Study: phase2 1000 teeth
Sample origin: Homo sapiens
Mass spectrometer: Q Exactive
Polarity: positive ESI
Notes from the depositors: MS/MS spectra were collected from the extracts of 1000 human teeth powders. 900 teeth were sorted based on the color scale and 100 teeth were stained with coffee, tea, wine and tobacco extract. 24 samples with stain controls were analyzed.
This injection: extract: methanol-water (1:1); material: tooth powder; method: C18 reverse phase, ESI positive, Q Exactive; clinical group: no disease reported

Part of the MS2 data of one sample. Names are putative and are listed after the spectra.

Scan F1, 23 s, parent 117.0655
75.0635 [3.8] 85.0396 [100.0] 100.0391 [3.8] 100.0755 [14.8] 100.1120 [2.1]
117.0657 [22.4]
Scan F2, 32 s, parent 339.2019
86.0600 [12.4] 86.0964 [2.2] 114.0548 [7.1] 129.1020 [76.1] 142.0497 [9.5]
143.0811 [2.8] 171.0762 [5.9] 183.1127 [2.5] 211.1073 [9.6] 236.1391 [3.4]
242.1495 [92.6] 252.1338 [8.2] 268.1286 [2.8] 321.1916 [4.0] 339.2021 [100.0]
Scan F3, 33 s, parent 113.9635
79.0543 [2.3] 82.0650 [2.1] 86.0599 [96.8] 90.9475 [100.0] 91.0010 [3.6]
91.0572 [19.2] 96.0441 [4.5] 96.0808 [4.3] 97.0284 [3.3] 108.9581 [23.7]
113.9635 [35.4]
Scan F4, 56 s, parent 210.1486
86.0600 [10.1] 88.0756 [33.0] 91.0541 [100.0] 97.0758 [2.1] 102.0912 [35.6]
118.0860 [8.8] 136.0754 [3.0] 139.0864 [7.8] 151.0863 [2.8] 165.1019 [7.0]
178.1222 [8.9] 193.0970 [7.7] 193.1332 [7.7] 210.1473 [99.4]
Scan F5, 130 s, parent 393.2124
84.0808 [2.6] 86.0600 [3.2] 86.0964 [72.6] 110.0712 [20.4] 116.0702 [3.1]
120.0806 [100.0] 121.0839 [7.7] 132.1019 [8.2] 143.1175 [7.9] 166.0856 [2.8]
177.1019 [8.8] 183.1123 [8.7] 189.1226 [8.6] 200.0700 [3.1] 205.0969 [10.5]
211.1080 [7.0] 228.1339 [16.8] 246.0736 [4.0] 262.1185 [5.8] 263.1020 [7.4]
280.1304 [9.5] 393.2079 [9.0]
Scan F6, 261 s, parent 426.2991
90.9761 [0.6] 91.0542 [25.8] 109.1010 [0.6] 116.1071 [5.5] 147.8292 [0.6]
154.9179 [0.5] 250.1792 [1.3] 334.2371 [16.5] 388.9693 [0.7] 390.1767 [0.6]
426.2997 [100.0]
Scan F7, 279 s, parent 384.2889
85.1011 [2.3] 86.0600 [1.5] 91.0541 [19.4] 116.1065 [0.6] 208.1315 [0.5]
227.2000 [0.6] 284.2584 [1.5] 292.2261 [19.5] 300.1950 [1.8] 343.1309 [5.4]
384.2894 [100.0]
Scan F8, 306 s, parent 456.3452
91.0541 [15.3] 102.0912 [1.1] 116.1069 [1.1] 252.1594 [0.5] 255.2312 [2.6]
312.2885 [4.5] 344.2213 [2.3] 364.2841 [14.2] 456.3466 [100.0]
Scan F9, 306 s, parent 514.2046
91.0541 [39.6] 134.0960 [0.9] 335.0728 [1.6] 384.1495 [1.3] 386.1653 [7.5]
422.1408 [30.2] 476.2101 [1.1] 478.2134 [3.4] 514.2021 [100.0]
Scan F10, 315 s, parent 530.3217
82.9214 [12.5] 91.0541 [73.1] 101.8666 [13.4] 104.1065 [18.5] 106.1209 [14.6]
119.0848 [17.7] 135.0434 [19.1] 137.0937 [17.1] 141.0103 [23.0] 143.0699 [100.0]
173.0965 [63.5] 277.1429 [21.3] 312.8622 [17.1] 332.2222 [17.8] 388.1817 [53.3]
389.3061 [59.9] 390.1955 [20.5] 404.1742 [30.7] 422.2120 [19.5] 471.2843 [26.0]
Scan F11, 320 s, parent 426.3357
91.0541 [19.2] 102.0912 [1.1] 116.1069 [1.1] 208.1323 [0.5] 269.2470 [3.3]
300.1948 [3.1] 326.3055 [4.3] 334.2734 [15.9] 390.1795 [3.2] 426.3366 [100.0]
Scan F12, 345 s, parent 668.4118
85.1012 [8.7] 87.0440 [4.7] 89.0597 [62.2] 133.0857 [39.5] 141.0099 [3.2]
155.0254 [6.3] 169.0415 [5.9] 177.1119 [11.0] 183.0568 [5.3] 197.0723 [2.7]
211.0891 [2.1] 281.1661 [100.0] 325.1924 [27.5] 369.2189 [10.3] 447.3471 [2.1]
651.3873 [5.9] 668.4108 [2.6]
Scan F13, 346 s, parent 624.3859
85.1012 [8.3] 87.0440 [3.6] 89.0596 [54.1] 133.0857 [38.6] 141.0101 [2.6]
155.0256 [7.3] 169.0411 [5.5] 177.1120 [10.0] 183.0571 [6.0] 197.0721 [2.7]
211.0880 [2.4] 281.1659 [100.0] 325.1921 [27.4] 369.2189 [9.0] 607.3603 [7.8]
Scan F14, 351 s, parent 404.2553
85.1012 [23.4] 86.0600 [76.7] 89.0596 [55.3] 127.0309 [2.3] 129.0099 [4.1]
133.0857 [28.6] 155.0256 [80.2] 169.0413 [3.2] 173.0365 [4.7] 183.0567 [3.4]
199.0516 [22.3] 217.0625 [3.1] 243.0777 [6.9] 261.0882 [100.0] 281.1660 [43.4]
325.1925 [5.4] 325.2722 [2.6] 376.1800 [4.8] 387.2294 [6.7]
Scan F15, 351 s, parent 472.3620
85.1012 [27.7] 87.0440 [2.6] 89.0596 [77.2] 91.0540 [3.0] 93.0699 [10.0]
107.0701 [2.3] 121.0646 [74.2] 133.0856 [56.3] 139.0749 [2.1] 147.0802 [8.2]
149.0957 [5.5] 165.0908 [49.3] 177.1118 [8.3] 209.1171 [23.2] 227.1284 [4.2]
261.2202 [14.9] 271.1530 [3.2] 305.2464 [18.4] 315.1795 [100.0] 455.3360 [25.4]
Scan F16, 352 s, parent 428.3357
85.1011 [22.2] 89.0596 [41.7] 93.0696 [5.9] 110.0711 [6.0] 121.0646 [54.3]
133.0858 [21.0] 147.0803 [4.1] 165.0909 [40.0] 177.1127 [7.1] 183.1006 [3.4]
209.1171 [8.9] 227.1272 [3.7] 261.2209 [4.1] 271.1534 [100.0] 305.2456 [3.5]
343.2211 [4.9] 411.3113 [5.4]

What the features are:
F1 (117.0655): Likely formula C4H8N2O2 ([M+H]+, ion C4H9N2O2+).
Chance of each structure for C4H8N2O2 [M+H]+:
- 4-methoxyimidazolidin-2-one, COC1CNC(=O)N1 (0.07)
- methyl 3-amino-3-iminopropanoate, COC(=O)CC(=N)N (0.05)
- not listed (0.88)
Fragment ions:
- 117.0657 = precursor
- 85.0396 = C3H5N2O+ loss of CH4O
F2 (339.2019): Likely formula C16H26N4O4 ([M+H]+, ion C16H27N4O4+). Confidence 0.89.
Fragment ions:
- 339.2021 = precursor
- 321.1916 = C16H25N4O3+ loss of H2O
- 252.1338 = C12H18N3O3+ loss of C4H9NO
- 242.1495 = C11H20N3O3+ loss of C5H7NO
- 211.1073 = C10H15N2O3+ loss of C6H12N2O
- 171.0762 = C7H11N2O3+ loss of C9H16N2O
- 142.0497 = C6H8NO3+ loss of C10H19N3O
- 129.1020 = C6H13N2O+
- 114.0548 = C5H8NO2+
- 86.0600 = C4H8NO+
F3 (113.9635): Unknown.
F4 (210.1486): Ion formula C12H20NO2+; adduct and structure open. Likely class: Benzene and substituted derivatives.
Chance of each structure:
- 2-methoxy-N-(2-phenylmethoxyethyl)ethanamine, COCCNCCOCc1ccccc1 as [M+H]+ (0.34)
- benzyl-bis(2-hydroxyethyl)-methylazanium, C[N+](CCO)(CCO)Cc1ccccc1 as [M]+ (0.06)
- 2-[benzyl(2-methoxyethyl)amino]ethanol, COCCN(CCO)Cc1ccccc1 as [M+H]+ (0.06)
- not listed (0.54)
Fragment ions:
- 210.1473 = precursor
- 178.1222 = C11H16NO+ loss of CH4O
- 118.0860 = C5H12NO2+ loss of C7H8
- 102.0912 = C5H12NO+ loss of C7H8O
- 91.0541 = C7H7+ loss of C5H13NO2
- 88.0756 = C4H10NO+ loss of C8H10O
- 86.0600 = C4H8NO+ loss of C8H12O
F5 (393.2124): Likely formula C19H28N4O5 ([M+H]+, ion C19H29N4O5+). Confidence 0.99.
Fragment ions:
- 263.1020 = C13H15N2O4+ loss of C6H14N2O
- 262.1185 = C13H16N3O3+ loss of C6H13NO2
- 228.1339 = C10H18N3O3+ loss of C9H11NO2
- 211.1080 = C10H15N2O3+ loss of C9H14N2O2
- 205.0969 = C11H13N2O2+ loss of C8H16N2O3
- 189.1226 = C8H17N2O3+
- 183.1123 = C9H15N2O2+
- 177.1019 = C10H13N2O+
- 143.1175 = C7H15N2O+
- 132.1019 = C6H14NO2+
- 120.0806 = C8H10N+
- 110.0712 = C5H8N3+
- 86.0964 = C5H12N+
F6 (426.2991): Likely formula C27H40NO3 ([M]+, ion C27H40NO3+). Likely class: Benzene and substituted derivatives.
Fragment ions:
- 426.2997 = precursor
- 334.2371 = C20H32NO3+ loss of C7H8
- 250.1792 = C15H24NO2+ loss of C12H16O
- 116.1071 = C6H14NO+
- 91.0542 = C7H7+
F7 (384.2889): Ion formula C25H38NO2+; adduct and structure open. Likely class: Benzene and substituted derivatives.
Fragment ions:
- 384.2894 = precursor
- 300.1950 = C19H26NO2+ loss of C6H12
- 292.2261 = C18H30NO2+ loss of C7H8
- 284.2584 = C17H34NO2+ loss of C8H4
- 91.0541 = C7H7+
- 86.0600 = C4H8NO+
- 85.1011 = C6H13+
F8 (456.3452): Likely formula C29H46NO3 ([M]+, ion C29H46NO3+). Confidence 0.92.
Chance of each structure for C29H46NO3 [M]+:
- CC(C)(C)CC(C)(C)c1ccc(OCCOCCOCC[N+](C)(C)Cc2ccccc2)cc1 (in silico) (0.21)
- not listed (0.79)
Fragment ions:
- 456.3466 = precursor
- 364.2841 = C22H38NO3+ loss of C7H8
- 344.2213 = C21H30NO3+ loss of C8H16
- 312.2885 = C19H38NO2+ loss of C10H8O
- 255.2312 = C16H31O2+
- 116.1069 = C6H14NO+
- 102.0912 = C5H12NO+
- 91.0541 = C7H7+
F9 (514.2046): Not annotated.
F10 (530.3217): Fragments are those of a lysophosphatidylethanolamine. Mass fits LPE 22:4, C27H48NO7P, as [M+H]+.
Fragment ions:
- 332.2222 = C20H30NO3+ loss of C7H19O4P
- 277.1429 = C16H21O4+
- 173.0965 = C12H13O+
- 143.0699 = C7H11O3+
- 135.0434 = C8H7O2+
- 119.0848 = C9H11+
- 91.0541 = C7H7+
F11 (426.3357): Ion formula C28H44NO2+; adduct and structure open. Likely class: Benzene and substituted derivatives.
Fragment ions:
- 426.3366 = precursor
- 334.2734 = C21H36NO2+ loss of C7H8
- 326.3055 = C20H40NO2+ loss of C8H4
- 300.1948 = C19H26NO2+ loss of C9H18
- 269.2470 = C17H33O2+ loss of C11H11N
- 116.1069 = C6H14NO+
- 102.0912 = C5H12NO+
- 91.0541 = C7H7+
F12 (668.4118): Precursor ion composition C32H63NO11P+; no structure assigned.
Fragment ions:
- 668.4108 = precursor
- 651.3873 = C32H60O11P+ loss of NH3
- 325.1924 = C18H30O3P+
- 177.1119 = C8H17O4+
- 133.0857 = C6H13O3+
- 89.0597 = C4H9O2+
- 87.0440 = C4H7O2+
- 85.1012 = C6H13+
F13 (624.3859): The ion is best explained as C30H59NO10P+.
Fragment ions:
- 607.3603 = C30H56O10P+ loss of NH3
- 325.1921 = C18H30O3P+
- 177.1120 = C8H17O4+
- 133.0857 = C6H13O3+
- 89.0596 = C4H9O2+
- 85.1012 = C6H13+
F14 (404.2553): Ion formula C21H39ClNO4+; adduct and structure open.
Fragment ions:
- 387.2294 = C21H36ClO4+ loss of NH3
- 325.1925 = C19H30ClO2+ loss of C2H9NO2
- 261.0882 = C12H18ClO4+ loss of C9H21N
- 199.0516 = C10H12ClO2+
- 173.0365 = C8H10ClO2+
- 155.0256 = C8H8ClO+
- 129.0099 = C6H6ClO+
- 85.1012 = C6H13+
F15 (472.3620): Likely formula C26H46O6 ([M+NH4]+, ion C26H50NO6+).
Chance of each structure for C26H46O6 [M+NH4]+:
- CCCCCCCC(C)(C)c1ccc(OCCOCCOCCOCCOCCO)cc1 (in silico) (0.07)
- CCCCCCCCCCc1ccc(OCCOCCOCCOCCOCCO)cc1 (in silico) (0.06)
- not listed (0.87)
Fragment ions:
- 455.3360 = C26H47O6+ loss of NH3
- 315.1795 = C16H27O6+ loss of C10H23N
- 227.1284 = C12H19O4+
- 209.1171 = C12H17O3+
- 165.0908 = C10H13O2+
- 149.0957 = C10H13O+
- 147.0802 = C10H11O+
- 121.0646 = C8H9O+
- 93.0699 = C7H9+
- 85.1012 = C6H13+
F16 (428.3357): Ion formula C24H46NO5+; adduct and structure open.
Fragment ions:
- 411.3113 = C24H43O5+ loss of NH3
- 271.1534 = C14H23O5+ loss of C10H23N
- 209.1171 = C12H17O3+
- 165.0909 = C10H13O2+
- 147.0803 = C10H11O+
- 121.0646 = C8H9O+
- 93.0696 = C7H9+
- 85.1011 = C6H13+
